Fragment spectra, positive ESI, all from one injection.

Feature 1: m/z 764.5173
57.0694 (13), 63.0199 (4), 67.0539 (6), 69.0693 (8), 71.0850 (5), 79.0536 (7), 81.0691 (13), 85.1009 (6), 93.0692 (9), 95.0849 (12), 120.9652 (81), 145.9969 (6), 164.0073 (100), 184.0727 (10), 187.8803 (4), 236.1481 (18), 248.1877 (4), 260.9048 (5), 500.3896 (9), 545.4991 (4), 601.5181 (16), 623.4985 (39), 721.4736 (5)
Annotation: Composition C41H76NNaO8P+; not identified further. Class: Glycerophospholipids. Estimated probability 0.97. Elutes at 13.9 min.
Fragment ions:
m/z 721.4736 C39H71NaO8P+ loss of C2H5N
m/z 236.1481 C10H22NO5+
m/z 164.0073 C2H8NNaO4P+
m/z 145.9969 C2H6NNaO3P+
m/z 95.0849 C7H11+
m/z 93.0692 C7H9+
m/z 85.1009 C6H13+
m/z 81.0691 C6H9+
m/z 79.0536 C6H7+
m/z 71.0850 C5H11+
m/z 69.0693 C5H9+
m/z 67.0539 C5H7+
m/z 57.0694 C4H9+

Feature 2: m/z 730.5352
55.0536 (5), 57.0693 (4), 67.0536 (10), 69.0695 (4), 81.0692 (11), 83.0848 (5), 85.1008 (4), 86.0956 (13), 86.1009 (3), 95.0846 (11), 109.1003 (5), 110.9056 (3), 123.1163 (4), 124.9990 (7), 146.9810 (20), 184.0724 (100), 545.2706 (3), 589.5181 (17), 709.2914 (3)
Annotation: Composition C40H77NO8P+; not identified further. Class: Glycerophospholipids. Estimated probability 1.00. Elutes at 13.9 min.
Fragment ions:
m/z 184.0724 C5H15NO4P+
m/z 124.9990 C2H6O4P+
m/z 109.1003 C8H13+
m/z 95.0846 C7H11+
m/z 86.0956 C5H12N+
m/z 83.0848 C6H11+
m/z 81.0692 C6H9+
m/z 69.0695 C5H9+
m/z 67.0536 C5H7+
m/z 57.0693 C4H9+
m/z 55.0536 C4H7+

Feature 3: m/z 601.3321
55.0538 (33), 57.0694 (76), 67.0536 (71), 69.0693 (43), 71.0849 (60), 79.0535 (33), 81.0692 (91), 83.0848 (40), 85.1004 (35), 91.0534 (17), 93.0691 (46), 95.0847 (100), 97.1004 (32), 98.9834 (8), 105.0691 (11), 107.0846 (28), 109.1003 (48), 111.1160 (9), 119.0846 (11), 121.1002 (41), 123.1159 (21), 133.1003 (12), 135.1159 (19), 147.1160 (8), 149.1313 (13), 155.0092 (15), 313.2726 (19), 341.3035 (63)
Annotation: Lipid LPI 18:0 (C27H53O12P, [M+H]+); chains and positions are not fixed. Estimated probability 0.91. Elutes at 14.0 min.
Fragment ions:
m/z 341.3035 C21H41O3+
m/z 313.2726 C19H37O3+
m/z 155.0092 C3H8O5P+
m/z 149.1313 C11H17+
m/z 147.1160 C11H15+
m/z 135.1159 C10H15+
m/z 133.1003 C10H13+
m/z 123.1159 C9H15+
m/z 121.1002 C9H13+
m/z 119.0846 C9H11+
m/z 111.1160 C8H15+
m/z 109.1003 C8H13+
m/z 107.0846 C8H11+
m/z 105.0691 C8H9+
m/z 98.9834 H4O4P+
m/z 97.1004 C7H13+
m/z 95.0847 C7H11+
m/z 93.0691 C7H9+
m/z 91.0534 C7H7+
m/z 85.1004 C6H13+
m/z 83.0848 C6H11+
m/z 81.0692 C6H9+
m/z 79.0535 C6H7+
m/z 71.0849 C5H11+
m/z 69.0693 C5H9+
m/z 67.0536 C5H7+
m/z 57.0694 C4H9+
m/z 55.0538 C4H7+

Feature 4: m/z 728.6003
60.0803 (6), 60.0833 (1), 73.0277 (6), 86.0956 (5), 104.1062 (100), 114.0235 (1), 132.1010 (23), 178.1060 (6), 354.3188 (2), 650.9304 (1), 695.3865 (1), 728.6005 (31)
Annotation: Best ion formula, uncertain: C42H82NO8+. Elutes at 14.0 min.
Fragment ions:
m/z 728.6005 C42H82NO8+ precursor
m/z 178.1060 C7H16NO4+
m/z 132.1010 C6H14NO2+
m/z 104.1062 C5H14NO+
m/z 86.0956 C5H12N+
m/z 73.0277 C3H5O2+
m/z 60.0803 C3H10N+

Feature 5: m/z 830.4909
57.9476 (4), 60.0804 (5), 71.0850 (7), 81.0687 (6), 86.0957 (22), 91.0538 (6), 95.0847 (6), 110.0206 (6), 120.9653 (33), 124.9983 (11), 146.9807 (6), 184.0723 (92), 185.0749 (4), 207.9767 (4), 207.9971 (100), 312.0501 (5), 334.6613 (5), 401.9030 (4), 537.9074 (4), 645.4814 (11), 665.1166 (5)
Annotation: Composition C44H74NNaO10P+; not identified further. Class: Glycerophospholipids. Estimated probability 0.97. Elutes at 14.2 min.
Fragment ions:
m/z 207.9971 C3H8NNaO6P+
m/z 146.9807 C2H5NaO4P+
m/z 110.0206 C3H5NNaO2+
m/z 95.0847 C7H11+
m/z 91.0538 C7H7+
m/z 86.0957 C5H12N+
m/z 81.0687 C6H9+
m/z 71.0850 C5H11+
m/z 60.0804 C3H10N+

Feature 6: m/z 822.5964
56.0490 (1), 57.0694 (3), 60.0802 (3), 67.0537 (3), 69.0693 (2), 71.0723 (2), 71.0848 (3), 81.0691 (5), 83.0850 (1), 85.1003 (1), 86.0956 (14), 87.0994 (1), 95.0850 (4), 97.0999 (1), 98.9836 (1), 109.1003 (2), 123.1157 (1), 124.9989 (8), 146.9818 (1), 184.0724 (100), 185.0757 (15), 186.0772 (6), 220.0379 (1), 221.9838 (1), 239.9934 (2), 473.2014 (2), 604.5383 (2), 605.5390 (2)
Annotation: Composition C47H85NO8P+; not identified further. Class: Glycerophospholipids. Estimated probability 0.99. Elutes at 14.4 min.
Fragment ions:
m/z 184.0724 C5H15NO4P+
m/z 124.9989 C2H6O4P+
m/z 86.0956 C5H12N+
m/z 81.0691 C6H9+

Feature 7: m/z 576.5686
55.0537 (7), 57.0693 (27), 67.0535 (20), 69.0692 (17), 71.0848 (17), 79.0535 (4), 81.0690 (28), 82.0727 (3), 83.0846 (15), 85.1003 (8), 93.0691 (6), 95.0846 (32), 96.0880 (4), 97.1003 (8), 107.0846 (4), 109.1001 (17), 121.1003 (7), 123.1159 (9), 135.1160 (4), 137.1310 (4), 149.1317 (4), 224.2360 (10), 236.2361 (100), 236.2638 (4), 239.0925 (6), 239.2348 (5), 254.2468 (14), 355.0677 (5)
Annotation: Composition C38H74NO2+; not identified further. Estimated probability 0.99. Elutes at 14.4 min.
Fragment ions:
m/z 254.2468 C16H32NO+
m/z 239.2348 C16H31O+
m/z 236.2361 C16H30N+
m/z 224.2360 C15H30N+
m/z 137.1310 C10H17+
m/z 135.1160 C10H15+
m/z 123.1159 C9H15+
m/z 121.1003 C9H13+
m/z 109.1001 C8H13+
m/z 97.1003 C7H13+
m/z 95.0846 C7H11+
m/z 93.0691 C7H9+
m/z 85.1003 C6H13+
m/z 83.0846 C6H11+
m/z 81.0690 C6H9+
m/z 79.0535 C6H7+
m/z 71.0848 C5H11+
m/z 69.0692 C5H9+
m/z 67.0535 C5H7+
m/z 57.0693 C4H9+
m/z 55.0537 C4H7+

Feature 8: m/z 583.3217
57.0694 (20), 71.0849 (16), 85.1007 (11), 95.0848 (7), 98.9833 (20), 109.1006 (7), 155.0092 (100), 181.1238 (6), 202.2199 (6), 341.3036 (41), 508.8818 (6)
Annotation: Lipid LPI 18:0 (C27H53O12P, [M+H-H2O]+); chains and positions are not fixed. Estimated probability 0.91. Elutes at 14.7 min.
Fragment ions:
m/z 341.3036 C21H41O3+
m/z 155.0092 C3H8O5P+
m/z 109.1006 C8H13+
m/z 98.9833 H4O4P+
m/z 95.0848 C7H11+
m/z 85.1007 C6H13+
m/z 71.0849 C5H11+
m/z 57.0694 C4H9+

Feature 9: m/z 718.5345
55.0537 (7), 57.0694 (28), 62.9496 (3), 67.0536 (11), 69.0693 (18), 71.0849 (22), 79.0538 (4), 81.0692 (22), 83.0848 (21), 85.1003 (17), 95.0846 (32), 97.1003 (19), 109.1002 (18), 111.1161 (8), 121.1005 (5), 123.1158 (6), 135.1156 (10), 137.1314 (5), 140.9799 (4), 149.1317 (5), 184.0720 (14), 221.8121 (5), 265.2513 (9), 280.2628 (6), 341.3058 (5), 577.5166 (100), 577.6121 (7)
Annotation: Composition C39H77NO8P+; not identified further. Class: Glycerophospholipids. Estimated probability 1.00. Elutes at 14.8 min.
Fragment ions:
m/z 577.5166 C37H69O4+
m/z 265.2513 C18H33O+
m/z 184.0720 C5H15NO4P+
m/z 149.1317 C11H17+
m/z 137.1314 C10H17+
m/z 135.1156 C10H15+
m/z 123.1158 C9H15+
m/z 121.1005 C9H13+
m/z 111.1161 C8H15+
m/z 109.1002 C8H13+
m/z 97.1003 C7H13+
m/z 95.0846 C7H11+
m/z 85.1003 C6H13+
m/z 83.0848 C6H11+
m/z 81.0692 C6H9+
m/z 79.0538 C6H7+
m/z 71.0849 C5H11+
m/z 69.0693 C5H9+
m/z 67.0536 C5H7+
m/z 57.0694 C4H9+
m/z 55.0537 C4H7+

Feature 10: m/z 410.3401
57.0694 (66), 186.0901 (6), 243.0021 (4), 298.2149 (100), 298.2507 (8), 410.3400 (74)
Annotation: Likely formula C28H43NO ([M+H]+, ion C28H44NO+). Estimated probability 0.78. Elutes at 14.8 min.
Fragment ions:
m/z 410.3400 C28H44NO+ precursor
m/z 298.2507 C21H32N+
m/z 298.2149 C20H28NO+
m/z 186.0901 C12H12NO+
m/z 57.0694 C4H9+

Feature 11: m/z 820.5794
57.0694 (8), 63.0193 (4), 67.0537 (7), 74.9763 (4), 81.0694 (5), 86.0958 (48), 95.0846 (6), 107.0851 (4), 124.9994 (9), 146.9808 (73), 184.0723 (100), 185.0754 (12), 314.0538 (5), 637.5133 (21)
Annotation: Composition C45H84NNaO8P+; not identified further. Class: Glycerophospholipids. This ion alone may not settle the call. Estimated probability 0.94. Elutes at 14.9 min.
Fragment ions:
m/z 146.9808 C2H5NaO4P+
m/z 107.0851 C8H11+
m/z 95.0846 C7H11+
m/z 86.0958 C5H12N+
m/z 81.0694 C6H9+
m/z 67.0537 C5H7+
m/z 57.0694 C4H9+

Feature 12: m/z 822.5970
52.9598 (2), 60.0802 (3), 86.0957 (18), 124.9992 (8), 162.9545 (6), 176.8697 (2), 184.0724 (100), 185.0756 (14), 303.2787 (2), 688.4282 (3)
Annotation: Composition C47H85NO8P+; not identified further. Class: Glycerophospholipids. Estimated probability 0.99. Elutes at 15.0 min.
Fragment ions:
m/z 184.0724 C5H15NO4P+
m/z 124.9992 C2H6O4P+
m/z 86.0957 C5H12N+

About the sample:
Instrument: Orbitrap Fusion Lumos
This injection: method: C18 HSS T3, positive mode; run type: blank
Data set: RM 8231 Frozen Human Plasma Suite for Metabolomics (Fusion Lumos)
